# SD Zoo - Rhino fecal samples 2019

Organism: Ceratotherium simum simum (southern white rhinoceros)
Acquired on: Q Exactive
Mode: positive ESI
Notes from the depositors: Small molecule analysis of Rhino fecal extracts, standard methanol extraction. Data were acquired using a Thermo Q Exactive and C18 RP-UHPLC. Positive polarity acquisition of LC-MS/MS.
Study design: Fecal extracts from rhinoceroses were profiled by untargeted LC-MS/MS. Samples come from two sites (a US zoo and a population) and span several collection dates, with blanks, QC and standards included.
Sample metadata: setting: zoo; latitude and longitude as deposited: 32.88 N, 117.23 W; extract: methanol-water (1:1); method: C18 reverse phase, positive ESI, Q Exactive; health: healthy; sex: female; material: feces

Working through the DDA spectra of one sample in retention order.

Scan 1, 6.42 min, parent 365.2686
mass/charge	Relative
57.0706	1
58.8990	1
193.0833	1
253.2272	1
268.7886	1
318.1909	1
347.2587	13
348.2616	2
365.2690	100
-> The ion is C22H37O4+. Confidence 0.92.
Candidates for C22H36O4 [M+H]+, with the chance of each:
2,4-dihydroxy-6-pentadecylbenzoic acid, CCCCCCCCCCCCCCCc1cc(O)cc(O)c1C(=O)O, p=17%
something else, p=83%
Peak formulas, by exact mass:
57.0706 C4H9+
347.2587 C22H35O3+ (loss of H2O)
365.2690 precursor

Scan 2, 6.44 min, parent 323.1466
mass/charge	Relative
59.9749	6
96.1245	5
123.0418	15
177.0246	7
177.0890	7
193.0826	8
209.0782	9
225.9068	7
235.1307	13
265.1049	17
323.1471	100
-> C15H24NaO6+; most likely C15H24O6 as [M+Na]+. No structure assigned. Confidence 0.94.
Candidates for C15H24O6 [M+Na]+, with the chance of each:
C=CCOC1C(C2COC(C)(C)O2)OC2OC(C)(C)OC21, p=6%
C=CCC1(O)C(C2COC(C)(C)O2)OC2OC(C)(C)OC21, p=6%
C=CC1(O)C2OC(C)(C)OC2OC1(C)C1COC(C)(C)O1, p=3%
something else, p=85%
Peak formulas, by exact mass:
123.0418 C5H8NaO2+
177.0890 C9H14NaO2+ (loss of C6H10O4)
209.0782 C9H14NaO4+ (loss of C6H10O2)
235.1307 C12H20NaO3+ (loss of C3H4O3)
265.1049 C12H18NaO5+ (loss of C3H6O)
323.1471 precursor

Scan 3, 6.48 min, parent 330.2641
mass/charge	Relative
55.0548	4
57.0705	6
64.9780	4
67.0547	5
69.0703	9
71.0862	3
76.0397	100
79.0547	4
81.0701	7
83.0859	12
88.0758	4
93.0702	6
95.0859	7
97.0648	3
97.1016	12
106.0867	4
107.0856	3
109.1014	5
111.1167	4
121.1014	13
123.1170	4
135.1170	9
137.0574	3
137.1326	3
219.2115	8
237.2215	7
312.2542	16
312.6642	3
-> Neutral formula C18H35NO4 ([M+H]+); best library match 3-hydroxyhexadecanoyl glycine, SMILES O=C(O)CNC(=O)CC(O)CCCCCCCCCCCCC. Chain isomers are possible. Belongs to Carboxylic acids and derivatives.
Peak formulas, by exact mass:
55.0548 C4H7+
57.0705 C4H9+
67.0547 C5H7+
69.0703 C5H9+
71.0862 C5H11+
76.0397 C2H6NO2+
79.0547 C6H7+
81.0701 C6H9+
83.0859 C6H11+
93.0702 C7H9+
95.0859 C7H11+
97.0648 C6H9O+
97.1016 C7H13+
107.0856 C8H11+
109.1014 C8H13+
111.1167 C8H15+
121.1014 C9H13+
123.1170 C9H15+
135.1170 C10H15+ (loss of C8H21NO4)
137.1326 C10H17+ (loss of C8H19NO4)
219.2115 C16H27+ (loss of C2H9NO4)
237.2215 C16H29O+ (loss of C2H7NO3)
312.2542 C18H34NO3+ (loss of H2O)

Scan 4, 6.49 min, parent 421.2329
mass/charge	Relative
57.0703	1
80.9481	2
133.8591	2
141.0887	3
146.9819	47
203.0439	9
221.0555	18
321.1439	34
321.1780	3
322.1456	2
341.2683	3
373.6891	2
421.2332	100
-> C18H39NaO7P+; most likely C18H39O7P as [M+Na]+. No structure assigned. Class: Organic phosphoric acids and derivatives. Confidence 1.00.
Candidates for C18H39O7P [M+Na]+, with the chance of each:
Tri(butoxyethyl)phosphate, CCCCOCCOP(=O)(OCCOCCCC)OCCOCCCC, p=17%
something else, p=83%
Peak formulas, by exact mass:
141.0887 C6H14NaO2+
146.9819 C2H5NaO4P+
203.0439 C6H13NaO4P+
221.0555 C6H15NaO5P+
321.1439 C12H27NaO6P+ (loss of C6H12O)
421.2332 precursor

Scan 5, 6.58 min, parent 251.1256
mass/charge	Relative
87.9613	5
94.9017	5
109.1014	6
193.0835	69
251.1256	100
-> The ion is C12H20NaO4+. Confidence 0.95.
Peak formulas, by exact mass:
109.1014 C8H13+ (loss of C4H7NaO4)
193.0835 C9H14NaO3+ (loss of C3H6O)
251.1256 precursor

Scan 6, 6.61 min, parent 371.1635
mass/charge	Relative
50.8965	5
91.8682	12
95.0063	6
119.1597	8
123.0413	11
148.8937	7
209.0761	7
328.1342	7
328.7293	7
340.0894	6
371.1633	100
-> No annotation.

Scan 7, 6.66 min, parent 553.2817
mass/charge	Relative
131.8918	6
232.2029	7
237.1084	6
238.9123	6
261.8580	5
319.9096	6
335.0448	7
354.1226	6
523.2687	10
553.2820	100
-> Unassigned.

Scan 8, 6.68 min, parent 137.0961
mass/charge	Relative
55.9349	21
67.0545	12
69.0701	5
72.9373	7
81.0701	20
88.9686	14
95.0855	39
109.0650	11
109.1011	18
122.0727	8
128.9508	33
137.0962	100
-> The ion is C9H13O+. Confidence 1.00.
Peak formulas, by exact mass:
67.0545 C5H7+ (loss of C4H6O)
69.0701 C5H9+ (loss of C4H4O)
81.0701 C6H9+ (loss of C3H4O)
95.0855 C7H11+ (loss of C2H2O)
109.0650 C7H9O+ (loss of C2H4)
109.1011 C8H13+ (loss of CO)
122.0727 C8H10O+•
137.0962 precursor

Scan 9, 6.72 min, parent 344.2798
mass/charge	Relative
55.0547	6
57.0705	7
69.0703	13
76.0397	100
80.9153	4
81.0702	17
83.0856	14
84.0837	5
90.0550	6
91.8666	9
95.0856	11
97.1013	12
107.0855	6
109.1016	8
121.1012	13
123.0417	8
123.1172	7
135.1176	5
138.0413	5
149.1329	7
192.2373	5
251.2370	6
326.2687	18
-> The ion is C19H38NO4+. Class: Carboxylic acids and derivatives. Confidence 1.00.
Peak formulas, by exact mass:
55.0547 C4H7+
57.0705 C4H9+
69.0703 C5H9+
76.0397 C2H6NO2+
81.0702 C6H9+
83.0856 C6H11+
90.0550 C3H8NO2+
95.0856 C7H11+
97.1013 C7H13+
107.0855 C8H11+
109.1016 C8H13+
121.1012 C9H13+
123.1172 C9H15+
135.1176 C10H15+
149.1329 C11H17+ (loss of C8H21NO4)
251.2370 C17H31O+ (loss of C2H7NO3)
326.2687 C19H36NO3+ (loss of H2O)

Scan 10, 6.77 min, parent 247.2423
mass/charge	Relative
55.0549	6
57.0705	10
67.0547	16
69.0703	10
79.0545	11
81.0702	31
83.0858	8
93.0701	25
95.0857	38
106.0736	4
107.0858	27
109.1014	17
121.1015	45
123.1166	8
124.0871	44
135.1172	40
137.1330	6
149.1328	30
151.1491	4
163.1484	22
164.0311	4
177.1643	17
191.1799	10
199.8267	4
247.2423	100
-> The ion is C18H31+. Confidence 1.00.
Peak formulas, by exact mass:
55.0549 C4H7+ (loss of C14H24)
57.0705 C4H9+ (loss of C14H22)
67.0547 C5H7+ (loss of C13H24)
69.0703 C5H9+ (loss of C13H22)
79.0545 C6H7+ (loss of C12H24)
81.0702 C6H9+ (loss of C12H22)
83.0858 C6H11+ (loss of C12H20)
93.0701 C7H9+ (loss of C11H22)
95.0857 C7H11+ (loss of C11H20)
107.0858 C8H11+ (loss of C10H20)
109.1014 C8H13+ (loss of C10H18)
121.1015 C9H13+ (loss of C9H18)
123.1166 C9H15+ (loss of C9H16)
135.1172 C10H15+ (loss of C8H16)
137.1330 C10H17+ (loss of C8H14)
149.1328 C11H17+ (loss of C7H14)
151.1491 C11H19+ (loss of C7H12)
163.1484 C12H19+ (loss of C6H12)
177.1643 C13H21+ (loss of C5H10)
191.1799 C14H23+ (loss of C4H8)
247.2423 precursor

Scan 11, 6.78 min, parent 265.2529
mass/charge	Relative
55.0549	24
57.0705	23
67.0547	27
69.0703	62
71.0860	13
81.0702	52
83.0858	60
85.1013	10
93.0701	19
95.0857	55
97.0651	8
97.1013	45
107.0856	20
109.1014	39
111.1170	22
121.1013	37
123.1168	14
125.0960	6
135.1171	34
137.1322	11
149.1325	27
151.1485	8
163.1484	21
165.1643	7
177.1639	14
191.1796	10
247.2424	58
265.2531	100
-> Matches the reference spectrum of FA 18:1: C18H34O2, ion [M+H-H2O]+. Double-bond position and branching are not determined. (fatty acid).
Peak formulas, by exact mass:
55.0549 C4H7+
57.0705 C4H9+
67.0547 C5H7+ (loss of C13H26O)
69.0703 C5H9+ (loss of C13H24O)
71.0860 C5H11+ (loss of C13H22O)
81.0702 C6H9+ (loss of C12H24O)
83.0858 C6H11+ (loss of C12H22O)
85.1013 C6H13+ (loss of C12H20O)
93.0701 C7H9+ (loss of C11H24O)
95.0857 C7H11+ (loss of C11H22O)
97.0651 C6H9O+ (loss of C12H24)
97.1013 C7H13+ (loss of C11H20O)
107.0856 C8H11+ (loss of C10H22O)
109.1014 C8H13+ (loss of C10H20O)
111.1170 C8H15+ (loss of C10H18O)
121.1013 C9H13+ (loss of C9H20O)
123.1168 C9H15+ (loss of C9H18O)
125.0960 C8H13O+ (loss of C10H20)
135.1171 C10H15+ (loss of C8H18O)
137.1322 C10H17+ (loss of C8H16O)
149.1325 C11H17+ (loss of C7H16O)
151.1485 C11H19+ (loss of C7H14O)
163.1484 C12H19+ (loss of C6H14O)
165.1643 C12H21+ (loss of C6H12O)
177.1639 C13H21+ (loss of C5H12O)
191.1796 C14H23+ (loss of C4H10O)
247.2424 C18H31+ (loss of H2O)
265.2531 precursor

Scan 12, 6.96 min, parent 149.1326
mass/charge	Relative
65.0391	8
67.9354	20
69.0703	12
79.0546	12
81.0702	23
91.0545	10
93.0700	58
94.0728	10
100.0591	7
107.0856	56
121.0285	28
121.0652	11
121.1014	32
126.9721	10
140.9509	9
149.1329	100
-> The ion is C11H17+. Confidence 1.00.
Peak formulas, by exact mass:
65.0391 C5H5+ (loss of C6H12)
69.0703 C5H9+ (loss of C6H8)
79.0546 C6H7+ (loss of C5H10)
81.0702 C6H9+ (loss of C5H8)
91.0545 C7H7+ (loss of C4H10)
93.0700 C7H9+ (loss of C4H8)
107.0856 C8H11+ (loss of C3H6)
121.1014 C9H13+ (loss of C2H4)
149.1329 precursor

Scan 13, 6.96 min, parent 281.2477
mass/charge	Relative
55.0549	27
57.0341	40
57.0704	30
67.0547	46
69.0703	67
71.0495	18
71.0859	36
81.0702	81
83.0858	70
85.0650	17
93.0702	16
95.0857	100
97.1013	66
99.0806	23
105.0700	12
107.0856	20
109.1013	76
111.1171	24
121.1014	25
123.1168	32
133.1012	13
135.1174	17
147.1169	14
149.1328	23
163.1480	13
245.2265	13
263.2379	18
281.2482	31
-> The ion is C18H33O2+. Confidence 1.00.
Peak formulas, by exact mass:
55.0549 C4H7+
57.0341 C3H5O+
57.0704 C4H9+
67.0547 C5H7+
69.0703 C5H9+
71.0495 C4H7O+
71.0859 C5H11+
81.0702 C6H9+
83.0858 C6H11+ (loss of C12H22O2)
85.0650 C5H9O+ (loss of C13H24O)
93.0702 C7H9+ (loss of C11H24O2)
95.0857 C7H11+ (loss of C11H22O2)
97.1013 C7H13+ (loss of C11H20O2)
99.0806 C6H11O+ (loss of C12H22O)
105.0700 C8H9+ (loss of C10H24O2)
107.0856 C8H11+ (loss of C10H22O2)
109.1013 C8H13+ (loss of C10H20O2)
111.1171 C8H15+ (loss of C10H18O2)
121.1014 C9H13+ (loss of C9H20O2)
123.1168 C9H15+ (loss of C9H18O2)
133.1012 C10H13+ (loss of C8H20O2)
135.1174 C10H15+ (loss of C8H18O2)
147.1169 C11H15+ (loss of C7H18O2)
149.1328 C11H17+ (loss of C7H16O2)
163.1480 C12H19+ (loss of C6H14O2)
245.2265 C18H29+ (loss of 2 H2O)
263.2379 C18H31O+ (loss of H2O)
281.2482 precursor

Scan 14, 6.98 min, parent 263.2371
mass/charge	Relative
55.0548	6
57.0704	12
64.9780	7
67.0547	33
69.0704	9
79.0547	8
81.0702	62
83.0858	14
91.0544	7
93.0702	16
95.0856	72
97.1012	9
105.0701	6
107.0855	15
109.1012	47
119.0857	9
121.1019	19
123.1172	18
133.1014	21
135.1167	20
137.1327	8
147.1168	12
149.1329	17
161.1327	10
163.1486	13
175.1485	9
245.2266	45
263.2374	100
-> The ion is C18H31O+. Class: Fatty Acyls. Confidence 1.00.
Peak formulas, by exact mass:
55.0548 C4H7+
57.0704 C4H9+
67.0547 C5H7+ (loss of C13H24O)
69.0704 C5H9+ (loss of C13H22O)
79.0547 C6H7+ (loss of C12H24O)
81.0702 C6H9+ (loss of C12H22O)
83.0858 C6H11+ (loss of C12H20O)
91.0544 C7H7+ (loss of C11H24O)
93.0702 C7H9+ (loss of C11H22O)
95.0856 C7H11+ (loss of C11H20O)
97.1012 C7H13+ (loss of C11H18O)
105.0701 C8H9+ (loss of C10H22O)
107.0855 C8H11+ (loss of C10H20O)
109.1012 C8H13+ (loss of C10H18O)
119.0857 C9H11+ (loss of C9H20O)
121.1019 C9H13+ (loss of C9H18O)
123.1172 C9H15+ (loss of C9H16O)
133.1014 C10H13+ (loss of C8H18O)
135.1167 C10H15+ (loss of C8H16O)
137.1327 C10H17+ (loss of C8H14O)
147.1168 C11H15+ (loss of C7H16O)
149.1329 C11H17+ (loss of C7H14O)
161.1327 C12H17+ (loss of C6H14O)
163.1486 C12H19+ (loss of C6H12O)
175.1485 C13H19+ (loss of C5H12O)
245.2266 C18H29+ (loss of H2O)
263.2374 precursor

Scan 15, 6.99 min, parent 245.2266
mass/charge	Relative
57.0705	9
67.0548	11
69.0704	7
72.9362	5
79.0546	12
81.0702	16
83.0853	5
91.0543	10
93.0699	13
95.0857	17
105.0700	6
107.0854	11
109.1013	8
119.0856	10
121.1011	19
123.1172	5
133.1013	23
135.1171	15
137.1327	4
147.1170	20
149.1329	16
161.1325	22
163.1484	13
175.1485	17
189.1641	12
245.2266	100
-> The ion is C18H29+. Confidence 1.00.
Peak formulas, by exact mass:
57.0705 C4H9+ (loss of C14H20)
67.0548 C5H7+ (loss of C13H22)
69.0704 C5H9+ (loss of C13H20)
79.0546 C6H7+ (loss of C12H22)
81.0702 C6H9+ (loss of C12H20)
83.0853 C6H11+ (loss of C12H18)
91.0543 C7H7+ (loss of C11H22)
93.0699 C7H9+ (loss of C11H20)
95.0857 C7H11+ (loss of C11H18)
105.0700 C8H9+ (loss of C10H20)
107.0854 C8H11+ (loss of C10H18)
109.1013 C8H13+ (loss of C10H16)
119.0856 C9H11+ (loss of C9H18)
121.1011 C9H13+ (loss of C9H16)
123.1172 C9H15+ (loss of C9H14)
133.1013 C10H13+ (loss of C8H16)
135.1171 C10H15+ (loss of C8H14)
137.1327 C10H17+ (loss of C8H12)
147.1170 C11H15+ (loss of C7H14)
149.1329 C11H17+ (loss of C7H12)
161.1325 C12H17+ (loss of C6H12)
163.1484 C12H19+ (loss of C6H10)
175.1485 C13H19+ (loss of C5H10)
189.1641 C14H21+ (loss of C4H8)
245.2266 precursor

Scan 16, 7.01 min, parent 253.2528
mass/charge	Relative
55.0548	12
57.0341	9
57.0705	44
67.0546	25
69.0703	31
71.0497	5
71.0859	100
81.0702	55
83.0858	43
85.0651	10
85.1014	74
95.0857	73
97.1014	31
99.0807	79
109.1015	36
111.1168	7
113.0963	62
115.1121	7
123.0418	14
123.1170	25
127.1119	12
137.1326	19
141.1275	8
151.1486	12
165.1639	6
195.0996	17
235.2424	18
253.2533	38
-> The ion is C17H33O+. Confidence 1.00.
Peak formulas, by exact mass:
55.0548 C4H7+ (loss of C13H26O)
57.0341 C3H5O+ (loss of C14H28)
57.0705 C4H9+ (loss of C13H24O)
67.0546 C5H7+ (loss of C12H26O)
69.0703 C5H9+ (loss of C12H24O)
71.0497 C4H7O+ (loss of C13H26)
71.0859 C5H11+ (loss of C12H22O)
81.0702 C6H9+ (loss of C11H24O)
83.0858 C6H11+ (loss of C11H22O)
85.0651 C5H9O+ (loss of C12H24)
85.1014 C6H13+ (loss of C11H20O)
95.0857 C7H11+ (loss of C10H22O)
97.1014 C7H13+ (loss of C10H20O)
99.0807 C6H11O+ (loss of C11H22)
109.1015 C8H13+ (loss of C9H20O)
111.1168 C8H15+ (loss of C9H18O)
113.0963 C7H13O+ (loss of C10H20)
115.1121 C7H15O+ (loss of C10H18)
123.1170 C9H15+ (loss of C8H18O)
127.1119 C8H15O+ (loss of C9H18)
137.1326 C10H17+ (loss of C7H16O)
141.1275 C9H17O+ (loss of C8H16)
151.1486 C11H19+ (loss of C6H14O)
165.1639 C12H21+ (loss of C5H12O)
235.2424 C17H31+ (loss of H2O)
253.2533 precursor

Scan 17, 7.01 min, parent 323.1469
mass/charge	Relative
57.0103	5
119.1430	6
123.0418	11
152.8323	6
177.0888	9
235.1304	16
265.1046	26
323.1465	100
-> C15H24NaO6+; most likely C15H24O6 as [M+Na]+. No structure assigned. Confidence 0.95.
Peak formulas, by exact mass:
123.0418 C5H8NaO2+
177.0888 C9H14NaO2+ (loss of C6H10O4)
235.1304 C12H20NaO3+ (loss of C3H4O3)
265.1046 C12H18NaO5+ (loss of C3H6O)
323.1465 precursor

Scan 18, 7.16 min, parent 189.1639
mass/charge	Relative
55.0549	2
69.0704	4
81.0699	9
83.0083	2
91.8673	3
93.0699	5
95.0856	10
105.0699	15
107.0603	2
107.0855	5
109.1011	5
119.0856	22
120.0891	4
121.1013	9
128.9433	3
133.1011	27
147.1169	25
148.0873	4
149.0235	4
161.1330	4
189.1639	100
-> The ion is C14H21+. Confidence 1.00.
Candidates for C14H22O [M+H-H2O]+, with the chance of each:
C=C(C)C1CCC2(C)CCC(O)C=C2C1, p=5%
CC1=CC2(C=CC(C)O2)C(C(C)C)CC1, p=3%
7,7-dimethyl-6-methylidenetricyclo[6.2.1.01,5]undecan-3-ol, C=C1C2CC(O)CC23CCC(C3)C1(C)C, p=3%
something else, p=89%
Peak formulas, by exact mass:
55.0549 C4H7+ (loss of C10H14)
69.0704 C5H9+ (loss of C9H12)
81.0699 C6H9+ (loss of C8H12)
93.0699 C7H9+ (loss of C7H12)
95.0856 C7H11+ (loss of C7H10)
105.0699 C8H9+ (loss of C6H12)
107.0855 C8H11+ (loss of C6H10)
109.1011 C8H13+ (loss of C6H8)
119.0856 C9H11+ (loss of C5H10)
121.1013 C9H13+ (loss of C5H8)
133.1011 C10H13+ (loss of C4H8)
147.1169 C11H15+ (loss of C3H6)
161.1330 C12H17+ (loss of C2H4)
189.1639 precursor

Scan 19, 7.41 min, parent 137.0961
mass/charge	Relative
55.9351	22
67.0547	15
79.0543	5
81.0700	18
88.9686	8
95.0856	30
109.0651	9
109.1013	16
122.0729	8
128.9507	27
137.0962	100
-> The ion is C9H13O+. Confidence 1.00.
Peak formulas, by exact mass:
67.0547 C5H7+ (loss of C4H6O)
79.0543 C6H7+ (loss of C3H6O)
81.0700 C6H9+ (loss of C3H4O)
95.0856 C7H11+ (loss of C2H2O)
109.0651 C7H9O+ (loss of C2H4)
109.1013 C8H13+ (loss of CO)
122.0729 C8H10O+•
137.0962 precursor

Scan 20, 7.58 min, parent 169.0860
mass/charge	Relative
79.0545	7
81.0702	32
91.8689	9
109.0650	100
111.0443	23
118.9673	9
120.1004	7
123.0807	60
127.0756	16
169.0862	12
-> C9H13O3+; most likely C9H12O3 as [M+H]+. No structure assigned. Confidence 0.95.
Candidates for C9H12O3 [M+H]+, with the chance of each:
3-methyl-2-(3-oxobutyl)-2H-furan-5-one, CC(=O)CCC1OC(=O)C=C1C, p=40%
3,5-dimethyl-5-(2-oxopropyl)furan-2-one, CC(=O)CC1(C)C=C(C)C(=O)O1, p=10%
CC(=O)CCC1=C(C)COC1=O (in silico), p=5%
something else, p=45%
Peak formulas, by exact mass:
79.0545 C6H7+ (loss of C3H6O3)
81.0702 C6H9+ (loss of C3H4O3)
109.0650 C7H9O+ (loss of C2H4O2)
111.0443 C6H7O2+ (loss of C3H6O)
123.0807 C8H11O+ (loss of CH2O2)
127.0756 C7H11O2+ (loss of C2H2O)
169.0862 precursor

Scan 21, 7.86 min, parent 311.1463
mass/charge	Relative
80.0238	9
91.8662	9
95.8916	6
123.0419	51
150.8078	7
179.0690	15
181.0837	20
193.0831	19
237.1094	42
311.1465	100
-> C14H24NaO6+; most likely C14H24O6 as [M+Na]+. No structure assigned. Confidence 0.92.
Peak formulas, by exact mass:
123.0419 C5H8NaO2+ (loss of C9H16O4)
179.0690 C8H12NaO3+ (loss of C6H12O3)
181.0837 C8H14NaO3+ (loss of C6H10O3)
193.0831 C9H14NaO3+ (loss of C5H10O3)
237.1094 C11H18NaO4+ (loss of C3H6O2)
311.1465 precursor

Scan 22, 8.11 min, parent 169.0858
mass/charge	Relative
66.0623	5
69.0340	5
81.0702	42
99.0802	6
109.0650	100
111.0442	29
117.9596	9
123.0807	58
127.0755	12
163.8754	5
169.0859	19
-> C9H13O3+; most likely C9H12O3 as [M+H]+. No structure assigned. Confidence 0.96.
Candidates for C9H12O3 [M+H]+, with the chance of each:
3-methyl-2-(3-oxobutyl)-2H-furan-5-one, CC(=O)CCC1OC(=O)C=C1C, p=40%
3,5-dimethyl-5-(2-oxopropyl)furan-2-one, CC(=O)CC1(C)C=C(C)C(=O)O1, p=10%
CC(=O)CCC1=C(C)COC1=O (in silico), p=5%
something else, p=45%
Peak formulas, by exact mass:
69.0340 C4H5O+ (loss of C5H8O2)
81.0702 C6H9+ (loss of C3H4O3)
99.0802 C6H11O+ (loss of C3H2O2)
109.0650 C7H9O+ (loss of C2H4O2)
111.0442 C6H7O2+ (loss of C3H6O)
123.0807 C8H11O+ (loss of CH2O2)
127.0755 C7H11O2+ (loss of C2H2O)
169.0859 precursor
